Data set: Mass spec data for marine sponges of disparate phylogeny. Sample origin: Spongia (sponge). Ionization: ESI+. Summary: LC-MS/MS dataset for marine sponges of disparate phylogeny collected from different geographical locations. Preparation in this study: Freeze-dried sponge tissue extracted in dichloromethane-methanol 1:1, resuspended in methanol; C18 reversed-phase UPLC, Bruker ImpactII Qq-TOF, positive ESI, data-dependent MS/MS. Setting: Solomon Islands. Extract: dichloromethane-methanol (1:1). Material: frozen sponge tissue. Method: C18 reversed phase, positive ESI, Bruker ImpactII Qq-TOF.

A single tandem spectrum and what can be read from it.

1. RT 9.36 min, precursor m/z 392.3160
msms = [(81.071, 5, "C6H9+"), (93.069, 4, "C7H9+"), (95.086, 63, "C7H11+"), (107.086, 7, "C8H11+"), (109.101, 19, "C8H13+"), (121.101, 13), (135.117, 15), (142.123, 12, "C8H16NO+"), (191.180, 16), (202.144, 15, "C10H20NO3+"), (204.086, 5), (392.316, 100, "C24H42NO3+ precursor")]
What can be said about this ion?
The ion is C24H42NO3+. Estimated probability 0.96.
Structure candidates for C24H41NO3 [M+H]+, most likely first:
- CCCCCC1OCC2(COC(=O)NC3CCCCC3)C(C)C=C(C)C1C2C (0.16)
- other (0.84)
